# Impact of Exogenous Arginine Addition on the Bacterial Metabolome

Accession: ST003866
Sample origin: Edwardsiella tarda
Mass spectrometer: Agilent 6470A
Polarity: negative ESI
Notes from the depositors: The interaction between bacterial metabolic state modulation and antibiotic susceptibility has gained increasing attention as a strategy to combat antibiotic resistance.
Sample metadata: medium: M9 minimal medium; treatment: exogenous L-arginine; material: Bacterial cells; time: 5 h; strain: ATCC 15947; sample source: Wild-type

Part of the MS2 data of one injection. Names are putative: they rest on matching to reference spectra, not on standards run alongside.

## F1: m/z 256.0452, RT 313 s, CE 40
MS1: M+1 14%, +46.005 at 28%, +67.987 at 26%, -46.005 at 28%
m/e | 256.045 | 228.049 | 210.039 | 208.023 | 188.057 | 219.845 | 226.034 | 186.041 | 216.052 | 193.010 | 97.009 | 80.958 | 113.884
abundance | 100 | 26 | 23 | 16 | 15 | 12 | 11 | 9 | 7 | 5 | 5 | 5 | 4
Composition C9H7N5NaO3-; not identified further. Class: Pteridines and derivatives. This ion alone may not settle the call.
Peak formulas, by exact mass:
m/z 188.057 C8H6N5O- loss of CHNaO2
m/z 210.039 C8H5N5NaO- loss of CH2O2
m/z 216.052 C9H6N5O2- loss of HNaO
m/z 226.034 C8H5N5NaO2- loss of CH2O
m/z 228.049 C8H7N5NaO2- loss of CO
m/z 256.045 C9H7N5NaO3- (precursor)

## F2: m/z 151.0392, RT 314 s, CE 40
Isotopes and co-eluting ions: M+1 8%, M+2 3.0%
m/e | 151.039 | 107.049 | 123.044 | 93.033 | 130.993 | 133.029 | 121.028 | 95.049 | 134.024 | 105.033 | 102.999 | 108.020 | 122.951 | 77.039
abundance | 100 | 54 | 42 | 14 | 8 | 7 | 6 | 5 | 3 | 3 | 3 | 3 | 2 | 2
Composition C8H7O3-; not identified further.
Peak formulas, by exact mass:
m/z 93.033 C6H5O- loss of C2H2O2
m/z 95.049 C6H7O- loss of C2O2
m/z 105.033 C7H5O- loss of CH2O2
m/z 107.049 C7H7O- loss of CO2
m/z 121.028 C7H5O2- loss of CH2O
m/z 123.044 C7H7O2- loss of CO
m/z 133.029 C8H5O2- loss of H2O
m/z 151.039 C8H7O3- (precursor)

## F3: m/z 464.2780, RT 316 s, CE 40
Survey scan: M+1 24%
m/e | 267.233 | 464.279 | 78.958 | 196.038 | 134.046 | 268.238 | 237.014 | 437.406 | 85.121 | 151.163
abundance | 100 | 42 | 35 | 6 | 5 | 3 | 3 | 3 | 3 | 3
lysophosphatidylethanolamine; LPE 17:1; C22H44NO7P; [M-H]-.
Peak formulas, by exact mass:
m/z 78.958 O3P-
m/z 134.046 C4H8NO4-
m/z 464.279 C22H43NO7P- (precursor)

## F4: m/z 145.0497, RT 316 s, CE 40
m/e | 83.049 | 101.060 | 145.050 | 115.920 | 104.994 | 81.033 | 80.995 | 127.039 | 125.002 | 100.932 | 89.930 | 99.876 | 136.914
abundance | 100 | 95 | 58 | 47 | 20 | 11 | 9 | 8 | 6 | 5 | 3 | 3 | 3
Composition C6H9O4-; not identified further.
Peak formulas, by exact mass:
m/z 81.033 C5H5O- loss of CH2O2 + H2O
m/z 83.049 C5H7O- loss of CH2O3
m/z 101.060 C5H9O2- loss of CO2
m/z 127.039 C6H7O3- loss of H2O
m/z 145.050 C6H9O4- (precursor)

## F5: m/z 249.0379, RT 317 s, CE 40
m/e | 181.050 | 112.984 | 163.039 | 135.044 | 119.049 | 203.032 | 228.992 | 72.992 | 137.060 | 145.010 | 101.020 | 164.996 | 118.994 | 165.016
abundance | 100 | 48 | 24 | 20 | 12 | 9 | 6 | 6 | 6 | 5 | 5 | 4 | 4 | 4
Composition C10H10NaO6-; not identified further. This ion alone may not settle the call.
Peak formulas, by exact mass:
m/z 72.992 C2HO3- loss of C8H9NaO3
m/z 112.984 C2H2NaO4- loss of C8H8O2
m/z 119.049 C8H7O- loss of C2H3NaO5
m/z 135.044 C8H7O2- loss of C2H3NaO4
m/z 137.060 C8H9O2- loss of C2HNaO4
m/z 163.039 C9H7O3- loss of CH3NaO3
m/z 181.050 C9H9O4- loss of CHNaO2
m/z 203.032 C9H8NaO4- loss of CH2O2

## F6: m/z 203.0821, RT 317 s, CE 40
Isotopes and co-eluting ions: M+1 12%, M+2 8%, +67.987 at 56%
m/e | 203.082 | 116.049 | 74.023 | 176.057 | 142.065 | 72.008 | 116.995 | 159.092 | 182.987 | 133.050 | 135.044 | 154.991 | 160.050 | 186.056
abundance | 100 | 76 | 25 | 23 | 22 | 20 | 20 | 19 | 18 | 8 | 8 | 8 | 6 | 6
Level 3: C11H12N2O2 | [M-H]- | Tryptophan or isomer | NC(Cc1c[nH]c2ccccc12)C(=O)O.
Peak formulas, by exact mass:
m/z 72.008 C2H2NO2- loss of C9H9N
m/z 74.023 C2H4NO2- loss of C9H7N
m/z 116.049 C8H6N- loss of C3H5NO2
m/z 142.065 C10H8N- loss of CH3NO2
m/z 159.092 C10H11N2- loss of CO2
m/z 186.056 C11H8NO2- loss of NH3
m/z 203.082 C11H11N2O2- (precursor)

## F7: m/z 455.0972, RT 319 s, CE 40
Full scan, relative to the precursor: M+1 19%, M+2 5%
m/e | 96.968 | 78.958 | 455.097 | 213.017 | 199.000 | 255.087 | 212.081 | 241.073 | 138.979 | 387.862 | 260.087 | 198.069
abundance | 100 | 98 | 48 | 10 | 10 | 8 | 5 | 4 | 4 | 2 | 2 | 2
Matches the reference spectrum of flavin mononucleotide. Formula C17H21N4O9P, ion [M-H]-, structure c12cc(C)c(C)cc1n(CC(O)C(O)C(O)COP(=O)(O)O)c1nc(=O)[nH]c(=O)c-1n2.
Peak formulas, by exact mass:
m/z 78.958 O3P- metaphosphate
m/z 96.968 H2O4P- dihydrogen phosphate
m/z 138.979 C2H4O5P-
m/z 199.000 C4H8O7P- (piece *C(O)C(O)C(O)COP(=O)(O)O)
m/z 212.081 C12H10N3O-
m/z 241.073 C10H14N2O3P-
m/z 455.097 C17H20N4O9P- (precursor)

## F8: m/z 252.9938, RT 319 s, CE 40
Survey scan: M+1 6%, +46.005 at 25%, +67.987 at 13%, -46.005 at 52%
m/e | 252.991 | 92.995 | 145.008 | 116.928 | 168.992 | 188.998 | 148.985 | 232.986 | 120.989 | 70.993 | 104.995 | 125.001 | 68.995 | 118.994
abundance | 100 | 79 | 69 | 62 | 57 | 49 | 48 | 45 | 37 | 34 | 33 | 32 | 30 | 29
Composition C6H3F6O4-; not identified further.
Peak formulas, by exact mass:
m/z 68.995 CF3- loss of C5H3F3O4
m/z 70.993 C3FO- loss of C3H3F5O3
m/z 92.995 C3F3- loss of C3H3F3O4
m/z 104.995 C4F3- loss of C2H3F3O4
m/z 118.994 C4HF2O2- loss of C2H2F4O2
m/z 120.989 C4F3O- loss of C2H3F3O3
m/z 145.008 C4H2F5- loss of C2HFO4
m/z 188.998 C5H2F5O2- loss of CHFO2
m/z 232.986 C6H2F5O4- loss of HF
m/z 252.991 C6H3F6O4- (precursor)

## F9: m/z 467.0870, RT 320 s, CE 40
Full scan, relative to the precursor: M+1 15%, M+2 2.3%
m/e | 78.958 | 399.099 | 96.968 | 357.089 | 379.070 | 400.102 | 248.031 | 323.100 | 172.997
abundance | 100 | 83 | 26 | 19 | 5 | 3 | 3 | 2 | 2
Ion C14H25N2NaO10PS-, likely [M-H+HCOONa]- of C13H25N2O8PS; structure open. This ion alone may not settle the call.
Peak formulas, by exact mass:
m/z 78.958 O3P-
m/z 96.968 H2O4P-

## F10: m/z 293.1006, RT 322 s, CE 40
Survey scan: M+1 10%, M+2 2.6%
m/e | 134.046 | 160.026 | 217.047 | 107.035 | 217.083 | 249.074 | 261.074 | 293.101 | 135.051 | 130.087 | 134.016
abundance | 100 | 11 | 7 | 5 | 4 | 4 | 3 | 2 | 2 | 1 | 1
Ion C11H13N6O4-, likely [M-H]- of C11H14N6O4; structure open. Class: Carboxylic acids and derivatives.
Ranked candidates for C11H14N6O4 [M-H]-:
COC(=O)C(NC(=O)Nc1ncnc2nc[nH]c12)C(C)O (in silico), p=0.22
something else, p=0.78
Peak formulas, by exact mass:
m/z 134.046 C5H4N5- loss of C6H9NO4
m/z 217.047 C8H5N6O2- loss of C3H8O2
m/z 217.083 C9H9N6O- loss of C2H4O3
m/z 293.101 C11H13N6O4- (precursor)

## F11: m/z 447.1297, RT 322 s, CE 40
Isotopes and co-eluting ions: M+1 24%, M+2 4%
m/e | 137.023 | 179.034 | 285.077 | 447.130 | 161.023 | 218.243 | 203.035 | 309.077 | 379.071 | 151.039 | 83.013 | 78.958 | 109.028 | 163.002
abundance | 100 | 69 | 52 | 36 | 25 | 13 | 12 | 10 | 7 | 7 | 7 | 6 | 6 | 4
Ion C22H23O10-, likely [M-H]- of C22H24O10; structure open.
Peak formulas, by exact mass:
m/z 83.013 C4H3O2-
m/z 109.028 C6H5O2-
m/z 137.023 C7H5O3-
m/z 151.039 C8H7O3-
m/z 161.023 C9H5O3-
m/z 179.034 C9H7O4-
m/z 447.130 C22H23O10- (precursor)

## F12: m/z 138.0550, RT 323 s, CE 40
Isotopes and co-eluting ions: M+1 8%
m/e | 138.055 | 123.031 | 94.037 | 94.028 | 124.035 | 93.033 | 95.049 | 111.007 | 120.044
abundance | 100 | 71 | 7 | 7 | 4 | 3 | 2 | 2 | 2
Ion C7H8NO2-, likely [M-H]- of C7H9NO2; structure open.
Peak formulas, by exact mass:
m/z 93.033 C6H5O- loss of CH3NO
m/z 94.028 C5H4NO- loss of C2H4O
m/z 123.031 C6H5NO2-•
m/z 138.055 C7H8NO2- (precursor)

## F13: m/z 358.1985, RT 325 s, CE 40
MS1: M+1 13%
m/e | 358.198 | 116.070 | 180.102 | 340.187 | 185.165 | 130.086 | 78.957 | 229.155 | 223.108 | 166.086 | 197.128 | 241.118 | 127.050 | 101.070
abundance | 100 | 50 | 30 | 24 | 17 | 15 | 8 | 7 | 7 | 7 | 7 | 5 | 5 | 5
Ion C16H28N3O6-, likely [M-H]- of C16H29N3O6; structure open.
Ranked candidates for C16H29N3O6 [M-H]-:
Glu-Leu-Val, CC(C)CC(NC(=O)C(N)CCC(=O)O)C(=O)NC(C(=O)O)C(C)C, p=0.19
Glu-Ile-Val, CCC(C)C(NC(=O)C(N)CCC(=O)O)C(=O)NC(C(=O)O)C(C)C, p=0.10
something else, p=0.71
Peak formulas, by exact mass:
m/z 116.070 C5H10NO2-
m/z 127.050 C5H7N2O2-
m/z 130.086 C6H12NO2-
m/z 166.086 C9H12NO2- loss of C7H16N2O4
m/z 180.102 C10H14NO2- loss of C6H14N2O4
m/z 185.165 C10H21N2O- loss of C6H7NO5
m/z 197.128 C10H17N2O2- loss of C6H11NO4
m/z 223.108 C11H15N2O3- loss of C5H13NO3
m/z 229.155 C11H21N2O3- loss of C5H7NO3
m/z 241.118 C11H17N2O4- loss of C5H11NO2
m/z 340.187 C16H26N3O5- loss of H2O
m/z 358.198 C16H28N3O6- (precursor)

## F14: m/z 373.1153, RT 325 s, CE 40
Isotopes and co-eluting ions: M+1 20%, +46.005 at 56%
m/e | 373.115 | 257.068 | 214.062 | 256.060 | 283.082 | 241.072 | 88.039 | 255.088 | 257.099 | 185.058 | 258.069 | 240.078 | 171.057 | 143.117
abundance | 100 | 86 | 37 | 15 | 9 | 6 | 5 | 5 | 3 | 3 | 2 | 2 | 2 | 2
Ion C17H17N4O6-, likely [M-H]- of C17H18N4O6; structure open.
Peak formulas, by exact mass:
m/z 214.062 C11H8N3O2- loss of C6H9NO4
m/z 241.072 C12H9N4O2- loss of C5H8O4
m/z 255.088 C13H11N4O2- loss of C4H6O4
m/z 256.060 C14H10NO4- loss of C3H7N3O2
m/z 283.082 C14H11N4O3- loss of C3H6O3
m/z 373.115 C17H17N4O6- (precursor)

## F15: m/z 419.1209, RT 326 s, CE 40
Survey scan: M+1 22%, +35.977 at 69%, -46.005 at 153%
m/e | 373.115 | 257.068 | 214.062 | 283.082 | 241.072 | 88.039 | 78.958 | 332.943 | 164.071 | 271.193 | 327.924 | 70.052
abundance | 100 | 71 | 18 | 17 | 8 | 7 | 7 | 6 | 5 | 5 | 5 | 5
Composition C18H19N4O8-; not identified further. This ion alone may not settle the call.
Peak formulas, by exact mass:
m/z 88.039 C3H6NO2-
m/z 164.071 C9H10NO2-
m/z 241.072 C12H9N4O2- loss of C6H10O6
m/z 257.068 C14H11NO4-•
m/z 283.082 C14H11N4O3- loss of C4H8O5
m/z 373.115 C17H17N4O6- loss of CH2O2

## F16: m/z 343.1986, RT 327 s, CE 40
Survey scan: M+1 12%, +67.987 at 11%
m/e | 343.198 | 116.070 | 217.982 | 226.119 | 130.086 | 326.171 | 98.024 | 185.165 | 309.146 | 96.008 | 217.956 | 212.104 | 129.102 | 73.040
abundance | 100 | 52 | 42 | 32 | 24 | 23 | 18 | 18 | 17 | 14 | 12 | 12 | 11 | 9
Ion C15H27N4O5-, likely [M-H]- of C15H28N4O5; structure open.
Peak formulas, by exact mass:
m/z 73.040 C2H5N2O-
m/z 96.008 C4H2NO2-
m/z 98.024 C4H4NO2-
m/z 116.070 C5H10NO2-
m/z 129.102 C6H13N2O-
m/z 130.086 C6H12NO2-
m/z 185.165 C10H21N2O- loss of C5H6N2O4
m/z 226.119 C10H16N3O3- loss of C5H11NO2
m/z 326.171 C15H24N3O5- loss of NH3
m/z 343.198 C15H27N4O5- (precursor)

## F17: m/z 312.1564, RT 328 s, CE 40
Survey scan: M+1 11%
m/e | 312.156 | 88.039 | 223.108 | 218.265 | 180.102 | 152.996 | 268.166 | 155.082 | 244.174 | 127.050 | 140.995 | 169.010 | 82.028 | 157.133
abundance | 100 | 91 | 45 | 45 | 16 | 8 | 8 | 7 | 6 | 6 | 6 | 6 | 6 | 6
Composition C14H22N3O5-; not identified further.
Peak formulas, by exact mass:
m/z 82.028 C4H4NO-
m/z 88.039 C3H6NO2-
m/z 127.050 C5H7N2O2- loss of C9H15NO3
m/z 155.082 C7H11N2O2- loss of C7H11NO3
m/z 157.133 C8H17N2O- loss of C6H5NO4
m/z 180.102 C10H14NO2- loss of C4H8N2O3
m/z 223.108 C11H15N2O3- loss of C3H7NO2
m/z 268.166 C13H22N3O3- loss of CO2
m/z 312.156 C14H22N3O5- (precursor)

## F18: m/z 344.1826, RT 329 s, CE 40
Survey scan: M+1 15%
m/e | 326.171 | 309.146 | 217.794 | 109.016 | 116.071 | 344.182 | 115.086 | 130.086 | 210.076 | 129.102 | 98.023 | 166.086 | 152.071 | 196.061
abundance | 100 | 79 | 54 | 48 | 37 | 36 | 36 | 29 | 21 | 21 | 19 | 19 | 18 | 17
Ion C15H26N3O6-, likely [M-H]- of C15H27N3O6; structure open.
Peak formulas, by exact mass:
m/z 98.023 C4H4NO2-
m/z 109.016 C5H3NO2-•
m/z 115.086 C5H11N2O-
m/z 116.071 C5H10NO2-
m/z 129.102 C6H13N2O-
m/z 130.086 C6H12NO2-
m/z 152.071 C8H10NO2- loss of C7H16N2O4
m/z 166.086 C9H12NO2- loss of C6H14N2O4
m/z 196.061 C9H10NO4- loss of C6H16N2O2
m/z 210.076 C10H12NO4- loss of C5H14N2O2
m/z 326.171 C15H24N3O5- loss of H2O
m/z 344.182 C15H26N3O6- (precursor)

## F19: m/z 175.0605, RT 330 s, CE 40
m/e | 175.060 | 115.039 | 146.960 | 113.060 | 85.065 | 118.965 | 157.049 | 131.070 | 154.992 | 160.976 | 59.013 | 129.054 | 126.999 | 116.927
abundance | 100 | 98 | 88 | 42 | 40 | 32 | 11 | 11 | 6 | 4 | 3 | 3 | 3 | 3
Composition C7H11O5-; not identified further.
Peak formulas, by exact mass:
m/z 85.065 C5H9O- loss of C2H2O4
m/z 113.060 C6H9O2- loss of CH2O3
m/z 115.039 C5H7O3- loss of C2H4O2
m/z 131.070 C6H11O3- loss of CO2
m/z 157.049 C7H9O4- loss of H2O
m/z 175.060 C7H11O5- (precursor)

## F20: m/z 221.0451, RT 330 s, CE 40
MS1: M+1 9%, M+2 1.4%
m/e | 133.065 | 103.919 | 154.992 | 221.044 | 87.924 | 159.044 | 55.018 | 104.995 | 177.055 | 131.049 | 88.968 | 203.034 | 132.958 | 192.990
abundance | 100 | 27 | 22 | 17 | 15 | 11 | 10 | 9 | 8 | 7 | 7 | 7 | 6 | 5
Ion C11H9O5-, likely [M-H]- of C11H10O5; structure open.
Ranked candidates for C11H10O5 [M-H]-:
2-Succinylbenzoate, O=C(O)CCC(=O)c1ccccc1C(=O)O, p=0.10
something else, p=0.90
Peak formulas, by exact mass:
m/z 55.018 C3H3O- loss of C8H6O4
m/z 131.049 C9H7O- loss of C2H2O4
m/z 133.065 C9H9O- loss of C2O4
m/z 159.044 C10H7O2- loss of CH2O3
m/z 177.055 C10H9O3- loss of CO2
m/z 203.034 C11H7O4- loss of H2O
m/z 221.044 C11H9O5- (precursor)

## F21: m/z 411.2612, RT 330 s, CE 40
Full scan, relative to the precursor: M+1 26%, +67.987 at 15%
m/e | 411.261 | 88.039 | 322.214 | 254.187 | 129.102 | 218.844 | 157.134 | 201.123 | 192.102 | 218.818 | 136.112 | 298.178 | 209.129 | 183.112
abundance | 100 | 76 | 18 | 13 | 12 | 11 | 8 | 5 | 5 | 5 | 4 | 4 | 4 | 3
Composition C20H35N4O5-; not identified further.
Peak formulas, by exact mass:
m/z 88.039 C3H6NO2-
m/z 129.102 C6H13N2O-
m/z 136.112 C9H14N-
m/z 157.134 C8H17N2O-
m/z 192.102 C11H14NO2-
m/z 201.123 C9H17N2O3-
m/z 209.129 C11H17N2O2-
m/z 411.261 C20H35N4O5- (precursor)

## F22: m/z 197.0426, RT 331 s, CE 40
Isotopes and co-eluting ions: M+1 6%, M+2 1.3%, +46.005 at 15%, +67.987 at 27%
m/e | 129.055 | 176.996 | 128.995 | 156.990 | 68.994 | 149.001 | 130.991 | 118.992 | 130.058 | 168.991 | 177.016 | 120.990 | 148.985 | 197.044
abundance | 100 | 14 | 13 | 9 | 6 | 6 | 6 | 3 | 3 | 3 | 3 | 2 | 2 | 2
Composition C7H10NaO5-; not identified further. This ion alone may not settle the call.
Peak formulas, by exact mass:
m/z 68.994 CH2NaO2- loss of C6H8O3
m/z 129.055 C6H9O3- loss of CHNaO2
m/z 197.044 C7H10NaO5- (precursor)

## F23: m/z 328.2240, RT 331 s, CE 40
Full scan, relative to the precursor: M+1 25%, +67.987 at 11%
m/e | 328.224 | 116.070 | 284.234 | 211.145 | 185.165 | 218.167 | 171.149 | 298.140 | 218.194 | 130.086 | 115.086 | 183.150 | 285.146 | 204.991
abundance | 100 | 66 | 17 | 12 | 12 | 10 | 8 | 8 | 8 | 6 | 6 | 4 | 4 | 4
Ion C16H30N3O4-, likely [M-H]- of C16H31N3O4; structure open.
Peak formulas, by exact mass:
m/z 115.086 C5H11N2O-
m/z 116.070 C5H10NO2-
m/z 130.086 C6H12NO2- loss of C10H18N2O2
m/z 171.149 C9H19N2O- loss of C7H11NO3
m/z 183.150 C10H19N2O- loss of C6H11NO3
m/z 185.165 C10H21N2O- loss of C6H9NO3
m/z 211.145 C11H19N2O2- loss of C5H11NO2
m/z 218.167 C15H22O-•
m/z 284.234 C15H30N3O2- loss of CO2
m/z 328.224 C16H30N3O4- (precursor)

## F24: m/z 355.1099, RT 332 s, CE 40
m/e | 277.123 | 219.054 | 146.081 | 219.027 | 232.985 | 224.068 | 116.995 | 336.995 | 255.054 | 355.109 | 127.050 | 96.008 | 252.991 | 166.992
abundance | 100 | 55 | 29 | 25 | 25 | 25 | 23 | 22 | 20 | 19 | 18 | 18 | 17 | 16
Ion C13H24ClN2O5S-, likely [M+Cl]- of C13H24N2O5S; structure open. This ion alone may not settle the call.
Peak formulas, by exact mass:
m/z 96.008 C4H2NO2-
m/z 127.050 C5H7N2O2-
m/z 146.081 C6H12NO3-
m/z 166.992 C5H8ClO2S- loss of C8H16N2O3
m/z 219.054 C8H12ClN2O3- loss of C5H12O2S
m/z 224.068 C8H15ClNO4- loss of C5H9NOS
m/z 252.991 C8H10ClO5S- loss of C5H14N2
m/z 255.054 C11H12ClN2O3- loss of C2H12O2S
m/z 277.123 C11H21N2O4S- loss of C2H3ClO
m/z 355.109 C13H24ClN2O5S- (precursor)

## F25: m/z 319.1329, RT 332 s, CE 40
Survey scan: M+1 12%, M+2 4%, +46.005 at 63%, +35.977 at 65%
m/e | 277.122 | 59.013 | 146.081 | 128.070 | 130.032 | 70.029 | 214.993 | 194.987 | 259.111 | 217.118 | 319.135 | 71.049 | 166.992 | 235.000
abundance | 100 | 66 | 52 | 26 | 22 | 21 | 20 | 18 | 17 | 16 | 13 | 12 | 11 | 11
Composition C13H23N2O5S-; not identified further. Class: Carboxylic acids and derivatives.
Peak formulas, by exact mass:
m/z 59.013 C2H3O2-
m/z 70.029 C3H4NO-
m/z 71.049 C4H7O-
m/z 128.070 C6H10NO2- loss of C7H13NO3S
m/z 130.032 C5H8NOS- loss of C8H15NO4
m/z 146.081 C6H12NO3- loss of C7H11NO2S
m/z 217.118 C9H17N2O4- loss of C4H6OS
m/z 259.111 C11H19N2O3S- loss of C2H4O2
m/z 277.122 C11H21N2O4S- loss of C2H2O
m/z 319.135 C13H23N2O5S- (precursor)

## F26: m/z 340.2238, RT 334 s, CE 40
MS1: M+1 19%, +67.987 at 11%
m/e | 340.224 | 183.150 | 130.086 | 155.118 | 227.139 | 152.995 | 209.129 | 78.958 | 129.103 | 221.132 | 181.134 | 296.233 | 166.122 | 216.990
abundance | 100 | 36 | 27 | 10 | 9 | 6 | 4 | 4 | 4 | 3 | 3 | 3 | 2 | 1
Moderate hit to diprotin A, CCC(C)C(N)C(=O)N1CCCC1C(=O)NC(C(=O)O)C(C)CC; C17H31N3O4 as [M-H]-. The formula is firmer than the structure.
Peak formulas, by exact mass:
m/z 129.103 C6H13N2O-
m/z 130.086 C6H12NO2-
m/z 155.118 C8H15N2O- loss of C9H15NO3
m/z 183.150 C10H19N2O- loss of C7H11NO3
m/z 209.129 C11H17N2O2- loss of C6H13NO2
m/z 227.139 C11H19N2O3- loss of C6H11NO
m/z 296.233 C16H30N3O2- loss of CO2
m/z 340.224 C17H30N3O4- (precursor)

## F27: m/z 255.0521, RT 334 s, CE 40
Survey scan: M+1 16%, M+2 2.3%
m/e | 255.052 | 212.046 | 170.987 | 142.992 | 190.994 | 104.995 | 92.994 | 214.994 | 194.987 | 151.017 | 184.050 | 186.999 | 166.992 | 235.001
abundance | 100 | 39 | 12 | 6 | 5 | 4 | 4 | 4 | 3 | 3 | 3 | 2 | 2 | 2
Ion C12H7N4O3-, likely [M-H]- of C12H8N4O3; structure open.
Ranked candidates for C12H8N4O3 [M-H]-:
6-phenyl-1,8-dihydropteridine-2,4,7-trione, O=c1[nH]c(=O)c2nc(-c3ccccc3)c(=O)[nH]c2[nH]1, p=0.10
something else, p=0.90
Peak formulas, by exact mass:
m/z 184.050 C10H6N3O- loss of C2HNO2
m/z 212.046 C11H6N3O2- loss of HNCO
m/z 255.052 C12H7N4O3- (precursor)

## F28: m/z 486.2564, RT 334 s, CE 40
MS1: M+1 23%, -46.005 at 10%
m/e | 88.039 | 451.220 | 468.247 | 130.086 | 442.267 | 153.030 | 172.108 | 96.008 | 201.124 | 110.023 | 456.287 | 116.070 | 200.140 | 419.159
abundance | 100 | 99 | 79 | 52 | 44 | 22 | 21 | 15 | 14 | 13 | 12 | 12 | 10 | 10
Composition C21H36N5O8-; not identified further.
Peak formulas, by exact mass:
m/z 88.039 C3H6NO2-
m/z 96.008 C4H2NO2-
m/z 110.023 C5H4NO2-
m/z 116.070 C5H10NO2-
m/z 130.086 C6H12NO2-
m/z 153.030 C6H5N2O3-
m/z 172.108 C7H14N3O2-
m/z 200.140 C9H18N3O2-
m/z 201.124 C9H17N2O3-

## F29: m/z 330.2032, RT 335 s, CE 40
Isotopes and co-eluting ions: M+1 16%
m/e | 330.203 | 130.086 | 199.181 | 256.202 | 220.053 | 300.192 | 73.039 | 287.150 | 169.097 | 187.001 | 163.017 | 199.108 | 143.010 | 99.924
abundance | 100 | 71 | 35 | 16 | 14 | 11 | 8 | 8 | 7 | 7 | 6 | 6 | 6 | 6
Ion C15H28N3O5-, likely [M-H]- of C15H29N3O5; structure open.
Peak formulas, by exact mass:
m/z 73.039 C2H5N2O-
m/z 130.086 C6H12NO2-
m/z 169.097 C8H13N2O2- loss of C7H15NO3
m/z 199.108 C9H15N2O3- loss of C6H13NO2
m/z 199.181 C11H23N2O- loss of C4H5NO4
m/z 256.202 C13H26N3O2- loss of C2H2O3
m/z 300.192 C14H26N3O4- loss of CH2O
m/z 330.203 C15H28N3O5- (precursor)

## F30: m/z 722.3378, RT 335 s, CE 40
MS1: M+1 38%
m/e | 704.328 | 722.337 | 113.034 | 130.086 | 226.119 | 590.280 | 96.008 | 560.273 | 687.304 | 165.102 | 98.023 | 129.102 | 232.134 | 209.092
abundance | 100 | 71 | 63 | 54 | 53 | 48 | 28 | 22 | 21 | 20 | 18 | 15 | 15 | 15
C40H47F3N3O6- fits the precursor and fragments; [M-H]- of C40H48F3N3O6. Structure not assigned.
Peak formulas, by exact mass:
m/z 96.008 C4H2NO2-
m/z 98.023 C4H4NO2-
m/z 113.034 C4H5N2O2-
m/z 129.102 C6H13N2O-
m/z 130.086 C6H12NO2-
m/z 165.102 C9H13N2O-
m/z 687.304 C40H42F3N2O5- loss of H2O + NH3
m/z 704.328 C40H45F3N3O5- loss of H2O
m/z 722.337 C40H47F3N3O6- (precursor)
